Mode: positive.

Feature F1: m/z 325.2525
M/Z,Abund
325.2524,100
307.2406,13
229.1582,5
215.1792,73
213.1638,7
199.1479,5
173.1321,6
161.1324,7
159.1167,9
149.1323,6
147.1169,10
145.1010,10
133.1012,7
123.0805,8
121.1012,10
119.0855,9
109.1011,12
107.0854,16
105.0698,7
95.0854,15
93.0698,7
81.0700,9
Ion formula C23H33O+; adduct and structure open. Confidence 0.99. Retention 5.4 min.
Fragment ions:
  81.0700 = C6H9+
  93.0698 = C7H9+
  95.0854 = C7H11+
  105.0698 = C8H9+
  107.0854 = C8H11+
  109.1011 = C8H13+
  119.0855 = C9H11+
  121.1012 = C9H13+
  123.0805 = C8H11O+
  133.1012 = C10H13+
  145.1010 = C11H13+
  147.1169 = C11H15+
  149.1323 = C11H17+
  159.1167 = C12H15+
  161.1324 = C12H17+
  173.1321 = C13H17+
  199.1479 = C15H19+
  213.1638 = C16H21+
  215.1792 = C16H23+
  229.1582 = C16H21O+ loss of C7H12
  325.2524 = C23H33O+ precursor

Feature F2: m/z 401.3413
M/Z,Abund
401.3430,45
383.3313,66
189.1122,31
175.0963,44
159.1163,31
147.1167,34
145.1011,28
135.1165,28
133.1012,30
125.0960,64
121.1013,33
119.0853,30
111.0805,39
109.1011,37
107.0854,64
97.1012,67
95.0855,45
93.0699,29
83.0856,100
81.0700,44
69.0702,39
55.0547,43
Ion formula C27H45O2+; adduct and structure open. Likely class: Steroids and steroid derivatives. Confidence 1.00. Retention 5.4 min.
Fragment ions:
  55.0547 = C4H7+
  69.0702 = C5H9+
  81.0700 = C6H9+
  83.0856 = C6H11+
  93.0699 = C7H9+
  95.0855 = C7H11+
  97.1012 = C7H13+
  107.0854 = C8H11+
  109.1011 = C8H13+
  111.0805 = C7H11O+
  119.0853 = C9H11+
  121.1013 = C9H13+
  125.0960 = C8H13O+
  133.1012 = C10H13+
  135.1165 = C10H15+
  145.1011 = C11H13+
  147.1167 = C11H15+
  159.1163 = C12H15+
  383.3313 = C27H43O+ loss of H2O
  401.3430 = C27H45O2+ precursor

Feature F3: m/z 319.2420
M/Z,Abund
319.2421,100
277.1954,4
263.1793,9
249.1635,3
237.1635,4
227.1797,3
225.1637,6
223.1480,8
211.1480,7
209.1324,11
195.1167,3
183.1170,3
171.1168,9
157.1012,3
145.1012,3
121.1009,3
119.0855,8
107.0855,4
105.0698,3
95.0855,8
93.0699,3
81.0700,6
Ion formula C24H31+; adduct and structure open. Confidence 0.90. Retention 5.4 min.
Fragment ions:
  81.0700 = C6H9+
  93.0699 = C7H9+
  95.0855 = C7H11+
  105.0698 = C8H9+
  107.0855 = C8H11+
  119.0855 = C9H11+
  121.1009 = C9H13+
  145.1012 = C11H13+
  157.1012 = C12H13+
  171.1168 = C13H15+
  183.1170 = C14H15+
  195.1167 = C15H15+
  209.1324 = C16H17+
  211.1480 = C16H19+
  223.1480 = C17H19+ loss of C7H12
  225.1637 = C17H21+ loss of C7H10
  227.1797 = C17H23+ loss of C7H8
  237.1635 = C18H21+ loss of C6H10
  249.1635 = C19H21+ loss of C5H10
  263.1793 = C20H23+ loss of C4H8
  277.1954 = C21H25+ loss of C3H6
  319.2421 = C24H31+ precursor

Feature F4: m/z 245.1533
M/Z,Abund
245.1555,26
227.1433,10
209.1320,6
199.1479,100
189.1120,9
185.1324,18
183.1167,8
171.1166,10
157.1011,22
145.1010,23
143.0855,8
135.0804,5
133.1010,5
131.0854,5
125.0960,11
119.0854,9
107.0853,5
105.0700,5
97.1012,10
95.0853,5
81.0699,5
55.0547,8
Likely formula C16H20O2 ([M+H]+, ion C16H21O2+). Confidence 0.72. Retention 5.4 min.
Possible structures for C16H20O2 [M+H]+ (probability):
  0.21 Fenestrel, CCC1C(c2ccccc2)=CCC(C(=O)O)C1C
  0.79 something else
Fragment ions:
  55.0547 = C4H7+
  81.0699 = C6H9+
  95.0853 = C7H11+
  97.1012 = C7H13+
  105.0700 = C8H9+
  107.0853 = C8H11+
  119.0854 = C9H11+
  125.0960 = C8H13O+
  131.0854 = C10H11+
  133.1010 = C10H13+
  135.0804 = C9H11O+
  143.0855 = C11H11+
  145.1010 = C11H13+
  157.1011 = C12H13+ loss of C4H8O2
  171.1166 = C13H15+ loss of C3H6O2
  183.1167 = C14H15+ loss of C2H6O2
  185.1324 = C14H17+ loss of C2H4O2
  199.1479 = C15H19+ loss of CH2O2
  209.1320 = C16H17+ loss of 2 H2O
  227.1433 = C16H19O+ loss of H2O
  245.1555 = C16H21O2+ precursor

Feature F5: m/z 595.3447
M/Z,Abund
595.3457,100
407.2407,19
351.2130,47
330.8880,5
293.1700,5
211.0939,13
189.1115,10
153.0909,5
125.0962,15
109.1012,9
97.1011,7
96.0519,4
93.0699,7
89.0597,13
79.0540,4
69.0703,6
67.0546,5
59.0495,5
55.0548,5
Likely formula C30H52O10 ([M+Na]+, ion C30H52NaO10+). Confidence 0.92. Retention 5.4 min.
Fragment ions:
  55.0548 = C4H7+
  59.0495 = C3H7O+
  67.0546 = C5H7+
  69.0703 = C5H9+
  79.0540 = C6H7+
  89.0597 = C4H9O2+
  93.0699 = C7H9+
  97.1011 = C7H13+
  109.1012 = C8H13+
  125.0962 = C8H13O+
  153.0909 = C9H13O2+
  189.1115 = C9H17O4+
  211.0939 = C9H16NaO4+
  351.2130 = C18H32NaO5+
  407.2407 = C21H36NaO6+
  595.3457 = C30H52NaO10+ precursor

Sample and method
Source given for the study: environmental samples
Acquired on: Q Exactive
Preparation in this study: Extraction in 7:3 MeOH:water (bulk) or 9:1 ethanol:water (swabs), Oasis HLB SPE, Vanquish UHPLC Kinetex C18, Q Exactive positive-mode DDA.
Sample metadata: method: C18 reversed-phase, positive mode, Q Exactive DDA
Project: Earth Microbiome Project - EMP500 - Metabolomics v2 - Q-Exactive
